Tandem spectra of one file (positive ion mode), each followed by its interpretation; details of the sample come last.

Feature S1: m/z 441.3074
70.0654 0.50 "C4H8N+"
72.0810 0.50 "C4H10N+"
83.0494 0.09 "C5H7O+"
84.0809 0.25 "C5H10N+"
86.0965 1.00 "C5H12N+"
116.0706 0.17 "C5H10NO2+"
120.0806 0.09 "C8H10N+"
129.1022 0.29 "C6H13N2O+"
130.0863 0.15 "C6H12NO2+"
136.0621 0.08
136.0759 0.46 "C8H10NO+"
147.0443 0.07 "C9H7O2+"
147.1127 0.29 "C6H15N2O2+"
154.1227 0.32 "C9H16NO+"
168.1383 0.35 "C10H18NO+"
169.1331 0.10 "C9H17N2O+"
183.1488 0.10 "C10H19N2O+"
185.1651 0.11 "C10H21N2O+"
196.1332 0.17 "C11H18NO2+"
197.1279 0.09 "C10H17N2O2+"
211.1448 0.12 "C11H19N2O2+"
213.1596 0.14 "C11H21N2O2+"
214.1434 0.06 "C11H20NO3+"
229.1542 0.19 "C11H21N2O3+"
246.1813 0.19 "C11H24N3O3+"
249.1596 0.20 "C14H21N2O2+"
261.1268 0.09
441.3108 0.36 "C22H41N4O5+ precursor"
Interpretation: C22H41N4O5+; most likely C22H40N4O5 as [M+H]+. No structure assigned. Elutes at 2.2 min.

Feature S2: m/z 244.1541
55.0183 0.03
55.0548 0.02
69.0702 0.19 "C5H9+"
70.0654 0.05 "C4H8N+"
79.0544 0.03
83.0492 0.03
84.0445 0.16 "C4H6NO+"
84.0809 0.13 "C5H10N+"
85.0285 0.07 "C4H5O2+"
85.0649 0.04 "C5H9O+"
86.0965 0.32 "C5H12N+"
97.0648 1.00 "C6H9O+"
98.0680 0.02
102.0549 0.07 "C4H8NO2+"
102.0912 0.03
113.0232 0.08 "C5H5O3+"
114.0914 0.06 "C6H12NO+"
116.0705 0.02
130.0499 0.33 "C5H8NO3+"
130.0862 0.18 "C6H12NO2+"
148.0604 0.07 "C5H10NO4+ loss of C7H12"
148.0968 0.05 "C6H14NO3+ loss of C6H8O"
184.0970 0.02
198.1124 0.18 "C10H16NO3+ loss of C2H6O"
199.1066 0.03
212.1277 0.03
226.1429 0.03
244.1508 0.02
Interpretation: The ion is C12H22NO4+. Elutes at 2.0 min.

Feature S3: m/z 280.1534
55.0547 0.09 "C4H7+"
58.0655 0.16 "C3H8N+"
69.0338 0.12 "C4H5O+"
69.0702 0.38 "C5H9+"
70.0654 0.12 "C4H8N+"
72.0810 0.10 "C4H10N+"
83.0856 0.09 "C6H11+"
85.0649 0.09 "C5H9O+"
86.0965 1.00 "C5H12N+"
91.0542 0.11 "C7H7+"
94.0526 0.09
103.0541 0.11 "C8H7+"
104.0526 0.14
120.0574 0.12 "C8H8O+•"
120.0808 1.00 "C8H10N+"
124.0755 0.13 "C7H10NO+"
126.0914 0.14 "C7H12NO+"
131.0492 1.00 "C9H7O+"
135.0806 0.14 "C9H11O+"
136.0755 0.09 "C8H10NO+"
146.0602 0.27 "C9H8NO+"
149.0232 0.12 "C8H5O3+"
166.0863 0.48 "C9H12NO2+"
234.0797 0.17
234.1493 0.10 "C14H20NO2+ loss of CH2O2"
236.1183 0.10
262.1431 0.36 "C15H20NO3+ loss of H2O"
280.1502 0.13
Interpretation: The ion is C15H22NO4+. Elutes at 2.4 min.

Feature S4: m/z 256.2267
70.0653 0.02
89.0595 0.02
97.0649 0.01
107.0853 0.01
112.1119 0.06 "C7H14N+"
116.0709 0.01
124.1120 0.99 "C8H14N+"
125.1154 0.03
127.1117 0.02
133.0859 0.01
196.0531 0.01
212.1281 0.01
238.2164 1.00 "C15H28NO+ loss of H2O"
239.2197 0.07
256.2268 0.86 "C15H30NO2+ precursor"
Interpretation: The ion is C15H30NO2+. Elutes at 2.4 min.

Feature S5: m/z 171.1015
55.0184 0.07 "C3H3O+"
55.0547 0.93 "C4H7+"
58.0292 0.13
59.0496 0.07 "C3H7O+"
67.0545 0.16 "C5H7+"
69.0338 0.09 "C4H5O+"
69.0702 0.27 "C5H9+"
72.0447 0.16
79.0544 0.20 "C6H7+ loss of C3H8O3"
81.0700 0.20 "C6H9+ loss of C3H6O3"
83.0493 0.08 "C5H7O+ loss of C4H8O2"
83.0856 0.62 "C6H11+ loss of C3H4O3"
86.0236 0.10
86.0965 0.08
88.9526 0.16
89.0710 0.23
93.0700 0.08 "C7H9+ loss of C2H6O3"
97.1012 1.00 "C7H13+ loss of C2H2O3"
103.0501 0.12
104.0342 0.14
107.0855 0.25 "C8H11+ loss of CH2O2 + H2O"
111.0445 0.05 "C6H7O2+ loss of C3H8O"
111.0805 0.06 "C7H11O+ loss of C2H4O2"
115.0501 0.37
125.0961 0.35 "C8H13O+ loss of CH2O2"
125.9616 0.05
130.9666 0.11
148.9771 0.25
Interpretation: The ion is C9H15O3+. Elutes at 2.4 min.

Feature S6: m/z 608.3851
70.0654 0.15
72.0811 0.06
84.0808 0.03
86.0964 0.09
87.0441 0.13 "C4H7O2+"
89.0597 1.00 "C4H9O2+ from *CCOCCO"
90.0629 0.02
107.0704 0.02
110.0713 0.06
116.0706 0.02
120.0807 0.04
129.1021 0.02
131.0701 0.04 "C6H11O3+"
133.0859 0.63 "C6H13O3+ from *CCOCCOCCO"
134.0891 0.02
136.0757 0.02
142.0863 0.16
170.0812 0.15 "C8H12NO3+"
175.0965 0.03
177.1121 0.17 "C8H17O4+ from *CCOCCOCCOCCO"
187.1077 0.02
207.1241 0.03
221.1394 0.02
235.1181 0.03
267.1334 0.03
404.1925 0.02
447.3479 0.03
448.3509 0.01
Interpretation: Best structure, with high confidence: HO-PEG13-OH, OCCOCCOCCOCCOCCOCCOCCOCCOCCOCCOCCOCCOCCO (C26H54O14, [M+NH4]+). Elutes at 2.2 min.
Structure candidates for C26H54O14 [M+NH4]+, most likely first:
HO-PEG13-OH, OCCOCCOCCOCCOCCOCCOCCOCCOCCOCCOCCOCCOCCO (93%)
none of these (7%)

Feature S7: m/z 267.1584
69.0702 0.11 "C5H9+"
73.0287 0.12 "C3H5O2+"
88.0393 0.16
89.0599 0.10
95.0855 0.08 "C7H11+"
99.0440 0.16 "C5H7O2+"
101.0598 0.09 "C5H9O2+"
107.0854 0.08 "C8H11+"
109.0646 0.07 "C7H9O+"
111.0804 0.09 "C7H11O+"
120.0808 0.22
121.1013 0.11 "C9H13+"
123.0805 0.16 "C8H11O+"
125.0597 0.15 "C7H9O2+"
141.0910 0.09 "C8H13O2+"
149.0960 0.17 "C10H13O+"
163.1117 0.08 "C11H15O+"
166.0861 0.12
167.1068 0.22 "C10H15O2+"
173.0965 0.08 "C12H13O+ loss of C3H10O3"
189.1277 0.15 "C13H17O+ loss of C2H6O3"
191.1067 0.21 "C12H15O2+ loss of C3H8O2"
207.1379 0.14 "C13H19O2+ loss of C2H4O2"
209.1173 1.00 "C12H17O3+ loss of C3H6O"
231.1379 0.17 "C15H19O2+ loss of 2 H2O"
245.0693 0.14
249.1482 0.37 "C15H21O3+ loss of H2O"
267.1570 0.25 "C15H23O4+ precursor"
Interpretation: Formula only (level 4): ion C15H23O4+; adduct uncertain. Elutes at 2.4 min.

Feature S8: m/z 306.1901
58.0655 0.20 "C3H8N+"
69.0702 0.18 "C5H9+"
70.0654 0.55 "C4H8N+"
72.0810 0.34 "C4H10N+"
81.0700 0.16 "C6H9+"
85.0647 0.20 "C5H9O+"
86.0964 0.41 "C5H12N+"
91.0542 0.23 "C7H7+"
93.0700 0.20 "C7H9+"
97.0650 0.25 "C6H9O+"
99.0440 0.15 "C5H7O2+"
106.0499 0.73 "C3H8NO3+"
107.0854 0.19 "C8H11+"
112.0369 0.24
116.0707 0.52 "C5H10NO2+"
120.0809 0.19 "C8H10N+"
133.1011 0.56 "C10H13+"
151.1116 0.55 "C10H15O+"
154.1228 0.16 "C9H16NO+"
168.1383 0.53 "C10H18NO+"
200.1643 0.52 "C11H22NO2+"
208.0941 0.15
228.1599 0.42 "C12H22NO3+ loss of C2H6O3"
238.1438 0.27 "C13H20NO3+ loss of CH8O3"
256.1544 0.48 "C13H22NO4+ loss of CH6O2"
274.1641 0.30 "C13H24NO5+ loss of CH4O"
288.0965 0.36
288.1798 1.00 "C14H26NO5+ loss of H2O"
Interpretation: C14H28NO6+; most likely C14H27NO6 as [M+H]+. No structure assigned. Elutes at 2.4 min.

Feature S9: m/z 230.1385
55.0547 0.01
69.0702 0.09 "C5H9+"
70.0654 1.00 "C4H8N+"
71.0687 0.02
72.0810 0.03
73.0649 0.02
83.0493 0.02
84.0808 0.03
86.0964 0.08 "C5H12N+"
87.0263 0.03
87.0998 0.02
97.0648 0.04
114.0548 0.02
116.0705 0.80 "C5H10NO2+"
117.0741 0.02
128.0705 0.02
130.0862 0.37 "C6H12NO2+"
132.1016 0.01
133.1054 0.01
166.1224 0.02
170.1175 0.07 "C9H16NO2+ loss of C2H4O2"
184.0988 0.01
184.1331 0.16 "C10H18NO2+ loss of CH2O2"
198.1126 0.02
201.1236 0.01
212.1280 0.06 "C11H18NO3+ loss of H2O"
213.1022 0.01
230.1387 0.20 "C11H20NO4+ precursor"
Interpretation: C11H20NO4+; most likely C11H19NO4 as [M+H]+. No structure assigned. Elutes at 2.2 min.
Structure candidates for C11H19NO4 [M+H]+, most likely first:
CCCC(O)CC(=O)N1CCCC1C(=O)O (in silico) (9%)
CC(C)CC(O)C(=O)N1CCCC1C(=O)O (in silico) (5%)
none of these (86%)

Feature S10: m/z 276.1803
57.0339 0.01
61.0288 0.02
67.0545 0.09 "C5H7+"
69.0701 0.08 "C5H9+"
70.0654 0.03
79.0544 0.07 "C6H7+"
81.0700 0.03
83.0857 0.02
86.0964 0.03
88.0393 0.09 "C3H6NO2+"
93.0699 0.13 "C7H9+"
95.0855 0.02
97.0648 0.03
106.0499 0.61 "C3H8NO3+"
107.0854 0.10 "C8H11+"
109.1012 0.03
118.0498 0.10 "C4H8NO3+"
120.0806 0.02
135.1168 0.21 "C10H15+"
152.1434 0.04 "C10H18N+"
153.1273 0.02
170.1539 1.00 "C10H20NO+"
171.1572 0.04
212.1643 0.01
240.1594 0.14 "C13H22NO3+ loss of 2 H2O"
258.1696 0.74 "C13H24NO4+ loss of H2O"
259.1730 0.05
276.1803 0.07 "C13H26NO5+ precursor"
Interpretation: C13H26NO5+; most likely C13H25NO5 as [M+H]+. No structure assigned. Elutes at 2.0 min.

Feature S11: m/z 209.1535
67.0545 0.23 "C5H7+"
69.0338 0.13 "C4H5O+"
70.0655 0.19
71.0494 0.39 "C4H7O+"
81.0699 0.13 "C6H9+"
84.9598 0.13
85.0649 0.18 "C5H9O+"
93.0699 0.20 "C7H9+"
95.0491 0.33 "C6H7O+"
95.0855 0.14 "C7H11+"
99.0440 0.43 "C5H7O2+"
99.0803 0.15 "C6H11O+"
105.0699 0.17 "C8H9+"
107.0855 0.22 "C8H11+"
109.1011 0.45 "C8H13+"
116.0703 0.16
119.0854 0.15 "C9H11+ loss of C4H10O2"
121.1012 0.22 "C9H13+ loss of C4H8O2"
123.0804 1.00 "C8H11O+ loss of C5H10O"
131.0855 0.14 "C10H11+ loss of C3H10O2"
133.1011 0.48 "C10H13+ loss of C3H8O2"
135.0804 0.19 "C9H11O+ loss of C4H10O"
149.1326 0.24 "C11H17+ loss of C2H4O2"
151.1117 0.88 "C10H15O+ loss of C3H6O"
164.1069 0.14
173.1323 0.21 "C13H17+ loss of 2 H2O"
191.1430 0.19 "C13H19O+ loss of H2O"
209.1528 0.36 "C13H21O2+ precursor"
Interpretation: Formula only (level 4): ion C13H21O2+; adduct uncertain. Elutes at 2.2 min.

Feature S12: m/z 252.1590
55.0549 0.01
57.0342 0.01
59.0495 0.22 "C3H7O+"
69.0704 0.02
72.0812 0.01
83.0858 0.02
85.0651 0.01
86.0964 0.05 "C5H12N+"
87.0443 0.01
93.0701 0.01
111.0442 0.02
113.0599 0.01
117.0908 0.03 "C6H13O2+"
120.0809 0.01
126.0913 0.04 "C7H12NO+"
136.0620 0.05
149.0844 0.02
150.0318 0.02
159.1019 0.02
180.0808 0.05
206.0947 0.08 "C12H14O3+•"
206.1539 0.49 "C13H20NO+ loss of CH2O2"
207.1578 0.02
210.0915 0.04
216.1390 0.01
234.1488 0.53 "C14H20NO2+ loss of H2O"
235.1526 0.03
252.1591 1.00 "C14H22NO3+ precursor"
Interpretation: C14H22NO3+; most likely C14H21NO3 as [M+H]+. No structure assigned. Elutes at 2.2 min.
Structure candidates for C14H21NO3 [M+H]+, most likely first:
CC(C)CC(NCCc1ccc(O)cc1)C(=O)O (10%)
8-(5-hydroxy-6-methyl-2-pyridinyl)octanoic acid, Cc1nc(CCCCCCCC(=O)O)ccc1O (6%)
2-[(2-hydroxy-2-phenylethyl)amino]-4-methylpentanoic acid, CC(C)CC(NCC(O)c1ccccc1)C(=O)O (5%)
none of these (79%)

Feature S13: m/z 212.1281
55.0183 0.02
67.0547 0.02
69.0702 0.38 "C5H9+"
70.0654 0.46 "C4H8N+"
71.0686 0.01
83.0493 0.02
86.0600 0.02
97.0648 0.21 "C6H9O+"
114.0549 0.13 "C5H8NO2+ loss of C6H10O"
116.0705 1.00 "C5H10NO2+ loss of C6H8O"
117.0744 0.02
166.1226 0.13 "C10H16NO+ loss of CH2O2"
194.1177 0.01
195.1380 0.01
212.1280 0.49 "C11H18NO3+ precursor"
Interpretation: C11H18NO3+; most likely C11H17NO3 as [M+H]+. No structure assigned. Likely class: Carboxylic acids and derivatives. Elutes at 2.3 min.
Structure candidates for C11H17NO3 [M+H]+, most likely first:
CCCC=CC(=O)N1CCCC1C(=O)O (in silico) (13%)
none of these (87%)

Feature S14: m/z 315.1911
55.0547 0.05 "C4H7+"
69.0702 0.04
70.0654 0.19 "C4H8N+"
72.0810 0.80 "C4H10N+"
84.0444 0.06 "C4H6NO+"
84.0808 0.07 "C5H10N+"
86.0965 0.36 "C5H12N+"
97.0648 0.18 "C6H9O+"
102.0912 0.04
114.0913 0.04 "C6H12NO+"
116.0705 1.00 "C5H10NO2+"
120.0807 0.05 "C8H10N+"
130.0652 0.08 "C9H8N+"
132.0809 0.03
132.1019 0.10 "C6H14NO2+"
140.1069 0.18 "C8H14NO+"
148.0605 0.04
148.0968 0.08 "C6H14NO3+"
154.1226 0.52 "C9H16NO+"
156.0652 0.04
168.1018 0.08 "C9H14NO2+"
172.1332 0.46 "C9H18NO2+"
182.1173 0.12 "C10H16NO2+"
184.0604 0.04 "C8H10NO4+"
188.0705 0.10
200.1280 0.18 "C10H18NO3+"
251.0999 0.04
270.1236 0.05
Interpretation: C15H27N2O5+; most likely C15H26N2O5 as [M+H]+. No structure assigned. Elutes at 2.0 min.

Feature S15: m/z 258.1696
67.0545 0.20 "C5H7+"
69.0702 0.21 "C5H9+"
70.0654 0.53 "C4H8N+"
72.0811 0.38 "C4H10N+"
79.0544 0.13 "C6H7+"
86.0965 0.71 "C5H12N+"
88.0394 0.14 "C3H6NO2+"
93.0698 0.24 "C7H9+"
97.0648 0.21 "C6H9O+"
98.0599 0.31 "C5H8NO+"
101.0596 0.12 "C5H9O2+"
106.0498 0.84 "C3H8NO3+"
107.0855 0.20 "C8H11+"
116.0705 0.13 "C5H10NO2+"
118.0499 0.16 "C4H8NO3+"
126.0548 0.10 "C6H8NO2+"
132.1018 0.35 "C6H14NO2+"
135.1168 0.39 "C10H15+"
140.1072 0.12 "C8H14NO+"
143.0819 0.12
152.1432 0.10 "C10H18N+"
154.1227 0.16 "C9H16NO+"
170.1539 1.00 "C10H20NO+ loss of C3H4O3"
181.1336 0.10
184.0522 0.55
213.1233 0.14
240.1596 0.23 "C13H22NO3+ loss of H2O"
258.1685 0.57 "C13H24NO4+ precursor"
Interpretation: The ion is C13H24NO4+. Elutes at 2.1 min.

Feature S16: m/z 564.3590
70.0654 0.14
72.0810 0.11
73.0651 0.02
74.0601 0.02
84.0445 0.02
84.0809 0.03
86.0965 0.20
87.0441 0.11 "C4H7O2+"
89.0598 1.00 "C4H9O2+"
107.0703 0.02
110.0712 0.10
116.0706 0.02
120.0807 0.13
129.1023 0.03
131.0700 0.04 "C6H11O3+"
133.0859 0.58 "C6H13O3+"
134.0893 0.02
136.0760 0.03
175.0971 0.02
177.1124 0.16 "C8H17O4+"
185.1644 0.01
201.1239 0.02
216.0991 0.02
221.1390 0.02
233.1652 0.02
261.1606 0.02
447.3472 0.03
547.3326 0.03
Interpretation: The ion is C24H54NO13+. Elutes at 2.1 min.

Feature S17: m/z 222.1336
59.0496 0.57 "C3H7O+"
69.0338 0.11 "C4H5O+"
69.0703 0.02
73.0286 0.04 "C3H5O2+"
74.0604 0.01
87.0441 0.61 "C4H7O2+"
88.0474 0.01
89.0594 0.03
95.0492 0.01
101.0597 0.93 "C5H9O2+"
102.0631 0.02
105.0546 0.06 "C4H9O3+"
119.0703 1.00 "C5H11O3+"
120.0737 0.02
120.0810 0.02
151.0844 0.04
155.0701 0.04
173.0813 0.03
176.0710 0.03
205.1057 0.03
Interpretation: C9H20NO5+; most likely C9H16O5 as [M+NH4]+. No structure assigned. Elutes at 2.1 min.
Structure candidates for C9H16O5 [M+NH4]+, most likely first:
[(2R)-4-methoxy-4-oxobutan-2-yl] (3R)-3-hydroxybutanoate, COC(=O)CC(C)OC(=O)CC(C)O (in silico) (15%)
none of these (85%)

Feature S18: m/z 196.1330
55.0547 0.11 "C4H7+"
56.9652 0.05
69.0701 0.25 "C5H9+"
72.0810 1.00 "C4H10N+"
73.0287 0.10 "C3H5O2+"
83.0492 0.86 "C5H7O+"
84.0809 0.05 "C5H10N+"
86.0965 0.54 "C5H12N+"
89.0596 0.26
93.0698 0.05 "C7H9+"
96.0808 0.05 "C6H10N+"
97.0648 0.59 "C6H9O+ loss of C5H9NO"
109.0650 0.06 "C7H9O+ loss of C4H9NO"
113.9637 0.18
121.0283 0.06
124.0757 0.91 "C7H10NO+ loss of C4H8O"
131.9742 0.08
133.0856 0.05
137.0960 0.12 "C9H13O+ loss of C2H5NO"
140.1068 0.06 "C8H14NO+ loss of C3H4O"
149.9615 0.05
150.0907 0.07 "C9H12NO+ loss of C2H6O"
154.1225 0.18 "C9H16NO+ loss of C2H2O"
168.1382 0.27 "C10H18NO+ loss of CO"
172.9774 0.04
178.1227 0.04 "C11H16NO+ loss of H2O"
179.1065 0.05 "C11H15O2+ loss of NH3"
196.1331 0.19 "C11H18NO2+ precursor"
Interpretation: The ion is C11H18NO2+. Possibly formed in the source. Elutes at 2.4 min.

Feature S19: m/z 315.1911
55.0547 0.10 "C4H7+"
69.0701 0.10 "C5H9+"
70.0654 0.23 "C4H8N+"
72.0810 0.75 "C4H10N+"
74.0602 0.15 "C3H8NO+"
83.0492 0.12 "C5H7O+"
84.0808 0.08 "C5H10N+"
86.0965 0.85 "C5H12N+"
97.0648 0.07 "C6H9O+"
107.0490 0.06 "C7H7O+"
112.0758 0.05 "C6H10NO+"
116.0706 0.89 "C5H10NO2+"
120.0655 0.11 "C4H10NO3+"
126.0913 0.10 "C7H12NO+"
130.0863 0.06 "C6H12NO2+"
132.1020 0.04
133.0647 0.08 "C9H9O+"
138.0911 0.08 "C8H12NO+"
149.0595 0.07 "C9H9O2+"
156.1020 0.11 "C8H14NO2+"
158.1177 0.15 "C8H16NO2+"
168.1383 1.00 "C10H18NO+"
169.1407 0.05
170.1175 0.10 "C9H16NO2+"
172.1333 0.24 "C9H18NO2+"
196.1333 0.30 "C11H18NO2+"
198.1117 0.05 "C10H16NO3+"
297.1796 0.07 "C15H25N2O4+ loss of H2O"
Interpretation: C15H27N2O5+; most likely C15H26N2O5 as [M+H]+. No structure assigned. Likely class: Carboxylic acids and derivatives. Elutes at 2.4 min.
Structure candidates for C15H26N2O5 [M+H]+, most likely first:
CC(C)C(NC(=O)OC(C)(C)C)C(=O)N1CCCC1C(=O)O (14%)
CCC(O)C(=O)NC(C(=O)N1CCCC1C(=O)O)C(C)CC (11%)
CCC(C)C(NC(=O)CC(C)O)C(=O)N1CCCC1C(=O)O (5%)
none of these (70%)

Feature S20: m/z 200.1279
55.0547 0.25 "C4H7+"
57.0703 0.06 "C4H9+"
69.0337 0.03
69.0701 0.02
72.0810 1.00 "C4H10N+"
73.0843 0.02
83.0492 0.89 "C5H7O+"
84.0525 0.02
86.0964 0.07 "C5H12N+"
98.0600 0.06 "C5H8NO+"
111.1168 0.02
116.0706 0.17 "C5H10NO2+ loss of C5H8O"
118.0862 0.32 "C5H12NO2+ loss of C5H6O"
124.0394 0.01
128.9506 0.03
146.9613 0.02
154.1226 0.31 "C9H16NO+ loss of CH2O2"
155.1261 0.01
158.9611 0.01
168.1019 0.02
182.1175 0.02
200.1282 0.02 "C10H18NO3+ precursor"
Interpretation: C10H18NO3+; most likely C10H17NO3 as [M+H]+. No structure assigned. Likely class: Carboxylic acids and derivatives. Elutes at 2.3 min.

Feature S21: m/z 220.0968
55.0183 0.10 "C3H3O+"
55.0548 0.05 "C4H7+"
56.9653 0.13
58.0656 0.21 "C3H8N+"
59.0497 0.08 "C3H7O+"
69.0339 0.05 "C4H5O+"
69.0702 0.05 "C5H9+"
72.0811 0.08 "C4H10N+"
83.0857 0.04 "C6H11+"
86.0965 0.16
87.0440 0.13 "C4H7O2+"
87.0999 0.10
91.0543 0.05 "C7H7+"
97.1012 0.11
109.0284 0.06 "C6H5O2+"
120.0808 1.00 "C8H10N+"
125.0961 0.17
131.0493 0.08 "C9H7O+ loss of C3H7NO2"
143.1068 0.03
157.0175 0.09
158.1179 0.08
159.1212 0.15
174.0913 0.43 "C11H12NO+ loss of CH2O2"
175.0278 0.50
177.0910 0.06 "C11H13O2+ loss of HNCO"
193.0385 0.16
203.1096 0.14
220.0968 0.21 "C12H14NO3+ precursor"
Interpretation: The ion is C12H14NO3+. Elutes at 2.3 min.

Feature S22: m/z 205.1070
59.0496 1.00 "C3H7O+"
60.0528 0.01
69.0338 0.15 "C4H5O+"
87.0441 0.78 "C4H7O2+"
88.0474 0.02
101.0597 0.72 "C5H9O2+"
102.0629 0.02
105.0546 0.05 "C4H9O3+"
119.0702 0.36 "C5H11O3+ loss of C4H6O2"
Interpretation: C9H17O5+; most likely C9H16O5 as [M+H]+. No structure assigned. Elutes at 2.1 min.
Structure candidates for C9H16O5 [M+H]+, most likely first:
[(2R)-4-methoxy-4-oxobutan-2-yl] (3R)-3-hydroxybutanoate, COC(=O)CC(C)OC(=O)CC(C)O (in silico) (11%)
none of these (89%)

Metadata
Source given for the study: environmental samples
Mass spectrometer: Q Exactive
Preparation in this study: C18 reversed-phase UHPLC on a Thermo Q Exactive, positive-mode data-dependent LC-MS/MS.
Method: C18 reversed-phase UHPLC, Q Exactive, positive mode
Data set: EMP 500 Metabolomics
Tags: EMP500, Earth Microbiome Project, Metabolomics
